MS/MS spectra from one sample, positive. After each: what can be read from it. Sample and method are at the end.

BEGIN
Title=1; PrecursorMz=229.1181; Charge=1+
82.066,35 "C5H8N+ (loss of C5H9NO4)"
83.050,23 "C5H7O+ (loss of C5H10N2O3)"
84.045,20 "C4H6NO+ (loss of C6H11NO3)"
95.050,8 "C6H7O+ (loss of C4H10N2O3)"
95.086,9 "C7H11+ (loss of C3H6N2O4)"
96.045,6 "C5H6NO+ (loss of C5H11NO3)"
98.061,8 "C5H8NO+ (loss of C5H9NO3)"
109.065,11 "C7H9O+ (loss of C3H8N2O3)"
109.076,22 "C6H9N2+ (loss of C4H8O4)"
109.101,6 "C8H13+ (loss of C2H4N2O4)"
110.060,100 "C6H8NO+ (loss of C4H9NO3)"
111.044,37 "C6H7O2+ (loss of C4H10N2O2)"
123.044,7 "C7H7O2+ (loss of C3H10N2O2)"
125.071,8 "C6H9N2O+ (loss of C4H8O3)"
126.055,27 "C6H8NO2+ (loss of C4H9NO2)"
127.087,49 "C6H11N2O+ (loss of C4H6O3)"
128.071,59 "C6H10NO2+ (loss of C4H7NO2)"
137.060,8 "C8H9O2+ (loss of C2H8N2O2)"
140.071,7 "C7H10NO2+ (loss of C3H7NO2)"
151.075,8 "C9H11O2+ (loss of CH6N2O2)"
151.086,47 "C8H11N2O+ (loss of C2H6O3)"
152.071,53 "C8H10NO2+ (loss of C2H7NO2)"
169.097,83 "C8H13N2O2+ (loss of C2H4O2)"
170.081,57 "C8H12NO3+ (loss of C2H5NO)"
184.097,6 "C9H14NO3+ (loss of CH3NO)"
187.109,7 "C8H15N2O3+ (loss of C2H2O)"
211.108,60 "C10H15N2O3+ (loss of H2O)"
229.122,21 "C10H17N2O4+ (precursor)"
END
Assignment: The ion is C10H17N2O4+. tR 86 s.
Possible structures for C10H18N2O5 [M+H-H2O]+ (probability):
  CC(=O)NC1C(O)OC(C)C(O)C1NC(C)=O, p=0.05
  2,4-diacetamido-2,4,6-trideoxy-altrose, CC(=O)NC1C(C)OC(O)C(NC(C)=O)C1O, p=0.05
  something else, p=0.90

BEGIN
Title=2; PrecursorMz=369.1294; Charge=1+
95.050,13 "C6H7O+"
124.076,12 "C7H10NO+"
152.070,14 "C8H10NO2+"
164.070,14 "C9H10NO2+"
173.096,17 "C12H13O+ (loss of C4H8N2O7)"
175.076,16 "C11H11O2+ (loss of C5H10N2O6)"
203.070,13
215.106,12
263.102,17 "C13H15N2O4+ (loss of C3H6O4)"
278.102,14
287.094,13
291.096,18 "C11H17NO8+•"
305.108,23
306.098,17 "C15H16NO6+ (loss of CH5NO2)"
306.135,13
307.129,16 "C15H19N2O5+ (loss of CH2O3)"
309.106,20
323.122,31
324.145,13
333.103,43
334.094,22
334.136,14
337.103,20 "C15H17N2O7+ (loss of CH4O)"
351.119,100 "C16H19N2O7+ (loss of H2O)"
351.156,19
352.105,52 "C16H18NO8+ (loss of NH3)"
352.145,25
369.128,79 "C16H21N2O8+ (precursor)"
END
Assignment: The ion is C16H21N2O8+. tR 120 s.

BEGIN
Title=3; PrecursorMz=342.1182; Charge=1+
85.029,15 "C4H5O2+"
87.045,21 "C4H7O2+"
95.013,13 "C5H3O2+"
99.045,15 "C5H7O2+"
111.045,27 "C6H7O2+"
113.024,17 "C5H5O3+"
127.039,100 "C6H7O3+"
139.039,26 "C7H7O3+"
155.034,25 "C7H7O4+ (loss of C8H13NO4)"
165.055,13 "C9H9O3+ (loss of C6H11NO5)"
169.050,29 "C8H9O4+ (loss of C7H11NO4)"
179.034,19 "C9H7O4+ (loss of C6H13NO4)"
197.045,19 "C9H9O5+ (loss of C6H11NO3)"
207.029,16 "C10H7O5+ (loss of C5H13NO3)"
239.055,26 "C11H11O6+ (loss of C4H9NO2)"
257.065,16
261.113,13
278.102,23
289.109,14
296.111,18
306.099,22 "C15H16NO6+ (loss of 2 H2O)"
307.083,23
307.121,33
324.109,36 "C15H18NO7+ (loss of H2O)"
324.146,21
325.095,28
325.135,44
342.117,22 "C15H20NO8+ (precursor)"
END
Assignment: The ion is C15H20NO8+. tR 138 s.

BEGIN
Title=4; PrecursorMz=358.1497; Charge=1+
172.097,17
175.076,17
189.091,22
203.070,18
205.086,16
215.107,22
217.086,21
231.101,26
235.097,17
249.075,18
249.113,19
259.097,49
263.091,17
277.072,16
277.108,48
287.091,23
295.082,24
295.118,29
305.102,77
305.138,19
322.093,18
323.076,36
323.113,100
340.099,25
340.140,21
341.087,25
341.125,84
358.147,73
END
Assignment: Unassigned. tR 150 s.

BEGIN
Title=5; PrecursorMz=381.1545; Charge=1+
159.080,33 "C11H11O+"
171.117,45 "C13H15+"
173.096,42 "C12H13O+"
201.091,51 "C13H13O2+ (loss of C6H12O6)"
211.112,38 "C15H15O+ (loss of C4H10O7)"
215.107,64 "C14H15O2+ (loss of C5H10O6)"
229.086,38 "C14H13O3+ (loss of C5H12O5)"
229.122,52 "C15H17O2+ (loss of C4H8O6)"
243.101,68
243.138,37 "C16H19O2+ (loss of C3H6O6)"
257.117,67 "C16H17O3+ (loss of C3H8O5)"
261.111,41
271.097,39 "C16H15O4+ (loss of C3H10O4)"
271.133,44 "C17H19O3+ (loss of C2H6O5)"
275.128,41 "C16H19O4+ (loss of C3H6O4)"
285.112,46 "C17H17O4+ (loss of C2H8O4)"
285.148,41
289.108,41 "C16H17O5+ (loss of C3H8O3)"
303.123,76 "C17H19O5+ (loss of C2H6O3)"
317.139,49 "C18H21O5+ (loss of CH2O2 + H2O)"
321.136,38
331.118,44 "C18H19O6+ (loss of CH6O2)"
345.170,37
349.133,56
363.141,51
363.187,34
364.138,35
381.156,100 "C19H25O8+ (precursor)"
END
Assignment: Ion C19H25O8+, likely [M+H]+ of C19H24O8; structure open. tR 357 s.

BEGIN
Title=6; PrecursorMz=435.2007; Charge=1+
105.070,14 "C8H9+"
133.101,13 "C10H13+"
145.101,14 "C11H13+"
171.117,13 "C13H15+"
173.096,14 "C12H13O+"
209.133,13 "C16H17+"
223.112,17 "C16H15O+"
227.107,12 "C15H15O2+"
229.122,14 "C15H17O2+"
237.129,15 "C17H17O+ (loss of C6H14O7)"
241.123,16 "C16H17O2+ (loss of C7H14O6)"
255.138,16 "C17H19O2+ (loss of C6H12O6)"
265.123,17
269.117,14 "C17H17O3+ (loss of C6H14O5)"
269.153,14
279.138,13
283.133,23 "C18H19O3+ (loss of C5H12O5)"
283.169,14 "C19H23O2+ (loss of C4H8O6)"
297.149,22 "C19H21O3+ (loss of C4H10O5)"
311.128,16
311.164,14
315.159,14 "C19H23O4+ (loss of C4H8O4)"
325.143,25 "C20H21O4+ (loss of C3H10O4)"
343.154,24
357.169,14 "C21H25O5+ (loss of C2H6O3)"
375.181,15 "C21H27O6+ (loss of C2H4O2)"
403.173,24
435.203,100 "C23H31O8+ (precursor)"
END
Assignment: The ion is C23H31O8+. tR 566 s.

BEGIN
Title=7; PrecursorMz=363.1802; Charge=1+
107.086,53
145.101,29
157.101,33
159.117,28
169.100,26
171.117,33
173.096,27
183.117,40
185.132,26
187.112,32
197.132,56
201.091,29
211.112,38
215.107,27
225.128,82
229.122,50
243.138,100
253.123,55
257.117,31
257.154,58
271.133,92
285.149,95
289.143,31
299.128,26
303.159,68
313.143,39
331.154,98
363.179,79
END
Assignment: No annotation. tR 572 s.

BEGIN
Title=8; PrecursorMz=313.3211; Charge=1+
107.086,4 "C8H11+"
119.086,4 "C9H11+ (loss of C10H30N2O)"
131.086,4
133.101,5 "C10H13+ (loss of C9H28N2O)"
142.159,47 "C9H20N+ (loss of C10H21NO)"
143.085,4
159.080,8
161.096,4
171.117,6
172.170,57 "C10H22NO+ (loss of C9H19N)"
175.112,4
183.117,4
185.096,5
195.117,4
197.096,4
203.106,4
211.111,5
225.127,7
239.106,5
239.143,5
253.097,5
253.122,12
253.161,7
267.137,6
267.174,6
281.117,5
295.168,7
313.321,100 "C19H41N2O+ (precursor)"
END
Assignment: Ion C19H41N2O+, likely [M+H]+ of C19H40N2O; structure open. Class: Carboxylic acids and derivatives. tR 573 s.

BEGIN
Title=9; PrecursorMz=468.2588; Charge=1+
105.070,26 "C8H9+"
107.086,30 "C8H11+"
119.086,28 "C9H11+"
121.101,26 "C9H13+"
133.101,29 "C10H13+"
171.117,27 "C13H15+"
197.133,25 "C15H17+"
239.144,31 "C17H19O+"
253.123,27 "C17H17O2+"
257.154,27 "C17H21O2+"
267.138,32
281.154,50
285.149,42
299.164,51
309.149,41
313.148,35
313.181,34
327.159,61
341.175,58 "C21H25O4+ (loss of C3H13NO4)"
345.169,32
355.153,28
359.185,69 "C21H27O5+ (loss of C3H11NO3)"
369.170,41 "C22H25O5+ (loss of C2H13NO3)"
373.202,38 "C22H29O5+ (loss of C2H9NO3)"
387.181,64 "C22H27O6+ (loss of C2H11NO2)"
391.215,33
401.196,56 "C23H29O6+ (loss of CH9NO2)"
419.208,100 "C23H31O7+ (loss of CH7NO)"
END
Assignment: Ion C24H38NO8+, likely [M+NH4]+ of C24H34O8; structure open. tR 599 s.

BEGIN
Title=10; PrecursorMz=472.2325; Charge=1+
81.071,15 "C6H9+"
93.070,18 "C7H9+"
95.086,18 "C7H11+"
105.071,15 "C8H9+"
107.086,42 "C8H11+"
109.101,16 "C8H13+"
119.086,30 "C9H11+"
121.101,42 "C9H13+"
133.101,29 "C10H13+"
135.116,16 "C10H15+"
149.096,26 "C10H13O+"
161.096,15 "C11H13O+"
175.112,18 "C12H15O+"
187.112,14 "C13H15O+"
192.065,14 "C10H10NO3+"
224.056,14 "C10H10NO5+"
229.124,14
318.186,19 "C22H24NO+ (loss of C4H10O6)"
345.172,13
364.190,16 "C20H28O6+•"
378.207,29 "C24H28NO3+ (loss of C2H6O4)"
396.218,32 "C24H30NO4+ (loss of C2H4O3)"
404.185,21 "C22H28O7+•"
422.195,28
423.202,17
440.207,24 "C25H30NO6+ (loss of CH4O)"
454.222,21
472.236,100 "C26H34NO7+ (precursor)"
END
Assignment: Best ion formula, uncertain: C26H34NO7+. tR 605 s.

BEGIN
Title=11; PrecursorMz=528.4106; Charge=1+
81.070,4
85.102,21 "C6H13+"
87.045,6 "C4H7O2+"
89.060,100 "C4H9O2+"
93.071,4 "C7H9+"
95.086,6 "C7H11+"
107.086,7 "C8H11+"
109.102,4
117.091,6 "C6H13O2+"
119.086,6 "C9H11+"
121.102,5 "C9H13+"
133.086,52 "C6H13O3+"
135.081,4 "C9H11O+"
145.101,4 "C11H13+"
147.117,4
159.118,4 "C12H15+"
173.133,4
177.091,4
177.113,18 "C8H17O4+"
229.123,5 "C15H17O2+"
229.217,9 "C14H29O2+"
239.144,4
273.244,4 "C16H33O3+"
283.173,5
371.227,8
447.197,5
479.235,7
511.381,10
END
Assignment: Ion C26H58NO9+, likely [M+NH4]+ of C26H54O9; structure open. Class: Organooxygen compounds. tR 619 s.
Possible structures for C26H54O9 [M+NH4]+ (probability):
  CCCCCCCCCCOCCOCCOCCOCCOCCOCCOCCOCCO, p=0.46
  CC(C)CCCCCCCOCCOCCOCCOCCOCCOCCOCCOCCO, p=0.05
  something else, p=0.49

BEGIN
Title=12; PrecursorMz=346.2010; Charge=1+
81.070,3
95.086,4 "C7H11+"
105.070,3
109.102,4 "C8H13+"
113.060,3
133.102,3
135.117,5 "C10H15+"
159.116,3
195.117,8 "C15H15+ (loss of C5H13NO4)"
209.132,22 "C16H17+ (loss of C4H11NO4)"
223.112,44
237.127,26 "C17H17O+ (loss of C3H11NO3)"
247.170,3
251.143,4
255.138,10 "C17H19O2+ (loss of C3H9NO2)"
265.122,100 "C18H17O2+ (loss of C2H11NO2)"
265.181,4
269.153,43 "C18H21O2+ (loss of C2H7NO2)"
286.153,3
286.187,5
297.148,59
311.163,4
311.199,3
314.182,4
328.198,4
329.175,8 "C20H25O4+ (loss of NH3)"
329.210,3
346.205,11 "C20H28NO4+ (precursor)"
END
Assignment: Ion C20H28NO4+, likely [M+NH4]+ of C20H24O4; structure open. tR 620 s.

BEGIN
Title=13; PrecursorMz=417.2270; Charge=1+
81.070,16 "C6H9+"
93.070,18 "C7H9+"
95.086,17 "C7H11+"
105.070,15 "C8H9+"
107.086,24 "C8H11+"
109.102,16 "C8H13+"
119.086,20 "C9H11+"
121.102,15 "C9H13+"
133.102,19 "C10H13+"
149.097,15 "C10H13O+"
157.102,18 "C12H13+"
159.117,17 "C12H15+"
183.117,16 "C14H15+"
187.112,14 "C13H15O+"
223.148,18 "C17H19+ (loss of C7H14O6)"
225.128,16 "C16H17O+ (loss of C8H16O5)"
243.117,16
265.159,15 "C19H21O+ (loss of C5H12O5)"
279.174,16
283.170,18 "C19H23O2+ (loss of C5H10O4)"
293.154,15
297.185,17
307.169,15
325.180,20 "C21H25O3+ (loss of C3H8O3)"
339.196,17 "C22H27O3+ (loss of C2H6O3)"
357.206,17
385.201,40 "C23H29O5+ (loss of CH4O)"
417.228,100 "C24H33O6+ (precursor)"
END
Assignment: The ion is C24H33O6+. tR 624 s.
Possible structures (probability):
  Nigakilactone C, COC1=CC(C)C2CC3OC(=O)CC4C(C)C(OC)C(OC(C)=O)C(C2(C)C1=O)C34C as [M+H-H2O]+, p=0.08
  CCOC1OCC2(C(=O)OC)CCCC13C1CC4(OC)OC(=O)C=C4C(C)C1CCC23 as [M+H-H2O]+, p=0.05
  Asperterpene F, C=C1CC2C3(C)CCC(=O)C(C)(C)C3C(=O)C(O)C2(C)C2C(=O)OC(C)C(=O)C12C as [M+H]+, p=0.04
  something else, p=0.83

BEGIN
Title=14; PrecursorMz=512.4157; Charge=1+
85.102,4
87.045,3
89.060,100 "C4H9O2+"
107.086,2
109.102,2
119.086,2
133.086,88 "C6H13O3+"
157.101,2
177.112,21 "C8H17O4+"
221.137,4
239.149,6 "C10H23O6+"
283.174,5
327.201,52 "C14H31O8+ (loss of C12H27N)"
431.244,2
END
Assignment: Ion C26H58NO8+, likely [M+NH4]+ of C26H54O8; structure open. tR 636 s.
Possible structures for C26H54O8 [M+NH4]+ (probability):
  Dodecylheptaglycol, CCCCCCCCCCCCOCCOCCOCCOCCOCCOCCOCCO, p=0.30
  CCCCCCCCCCC(C)OCCOCCOCCOCCOCCOCCOCCO (in silico), p=0.05
  something else, p=0.65

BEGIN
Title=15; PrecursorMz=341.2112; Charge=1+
81.070,11 "C6H9+"
93.037,18
93.071,9 "C7H9+"
95.086,17 "C7H11+"
105.070,12 "C8H9+"
109.102,12 "C8H13+"
121.101,10 "C9H13+"
123.117,9 "C9H15+"
133.102,11 "C10H13+"
135.117,11 "C10H15+"
171.117,9 "C13H15+ (loss of C9H14O3)"
173.096,10 "C12H13O+ (loss of C10H16O2)"
185.133,14 "C14H17+ (loss of C8H12O3)"
187.112,10 "C13H15O+ (loss of C9H14O2)"
197.134,9 "C15H17+ (loss of C7H12O3)"
225.127,12
225.164,15 "C17H21+ (loss of C5H8O3)"
229.123,9 "C15H17O2+ (loss of C7H12O)"
249.164,14 "C19H21+ (loss of C3H8O3)"
263.180,11 "C20H23+ (loss of C2H6O3)"
267.175,18 "C19H23O+ (loss of C3H6O2)"
281.154,25 "C19H21O2+ (loss of C3H8O)"
281.191,23 "C20H25O+ (loss of C2H4O2)"
309.148,17
309.185,43 "C21H25O2+ (loss of CH4O)"
309.242,11
323.203,12
341.214,100 "C22H29O3+ (precursor)"
END
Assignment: The ion is C22H29O3+. tR 645 s.

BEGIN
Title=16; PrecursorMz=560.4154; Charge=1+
81.070,4 "C6H9+"
85.102,30 "C6H13+"
87.045,14 "C4H7O2+"
89.060,100
93.070,10 "C7H9+"
95.050,4 "C6H7O+"
107.086,4 "C8H11+"
109.102,5 "C8H13+"
119.086,7 "C9H11+"
121.065,45 "C8H9O+"
121.101,4 "C9H13+"
133.086,72
135.081,7 "C9H11O+"
147.081,12 "C10H11O+"
147.117,5 "C11H15+"
149.096,8 "C10H13O+"
163.112,8 "C11H15O+"
165.091,31 "C10H13O2+"
173.096,4 "C12H13O+"
177.113,19
191.107,5 "C12H15O2+"
209.117,14 "C12H17O3+"
261.221,31 "C18H29O+"
305.247,35 "C20H33O2+"
349.274,7
359.207,4 "C18H31O7+"
403.234,24 "C20H35O8+ (loss of C10H23N)"
543.388,20
END
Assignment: The ion is C30H58NO8+. tR 648 s.

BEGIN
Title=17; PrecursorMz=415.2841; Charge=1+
79.055,2
81.070,6 "C6H9+"
107.086,3
109.065,15 "C7H9O+"
119.086,2
135.081,4 "C9H11O+"
141.091,24 "C8H13O2+"
149.096,4 "C10H13O+"
163.112,3
167.107,3
175.075,5 "C11H11O2+"
177.091,4 "C11H13O2+"
189.127,3
191.107,2
205.123,3 "C13H17O2+"
209.117,4 "C12H17O3+"
211.112,2
219.139,4 "C14H19O2+ (loss of C12H20O2)"
219.174,7 "C15H23O+ (loss of C11H16O3)"
229.122,19 "C15H17O2+ (loss of C11H22O2)"
231.138,74 "C15H19O2+ (loss of C11H20O2)"
235.170,3
275.201,5 "C18H27O2+ (loss of C8H12O2)"
285.185,25
341.247,21 "C23H33O2+ (loss of C3H6O2)"
355.263,3
359.221,2
415.284,100 "C26H39O4+ (precursor)"
END
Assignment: Ion C26H39O4+, likely [M+H]+ of C26H38O4; structure open. tR 662 s.

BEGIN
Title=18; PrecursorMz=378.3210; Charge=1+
85.102,13 "C6H13+"
87.045,11 "C4H7O2+"
89.060,4
100.076,4
103.039,8 "C4H7O3+"
103.076,7 "C5H11O2+"
107.071,6 "C4H11O3+"
117.055,100 "C5H9O3+"
119.070,6 "C5H11O3+"
151.097,3
156.138,18 "C9H18NO+"
157.142,14
179.092,30 "C7H15O5+ (loss of C13H29N)"
361.294,4
END
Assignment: The ion is C20H44NO5+. tR 669 s.

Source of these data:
Source given for the study: environmental samples
Instrument: Q Exactive
Setting: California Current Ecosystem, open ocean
Extract: solid-phase extraction, PPL cartridge
Material: seawater dissolved organic matter
Dataset: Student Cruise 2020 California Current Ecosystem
Keywords: DOM, Ocean, CCE
Repository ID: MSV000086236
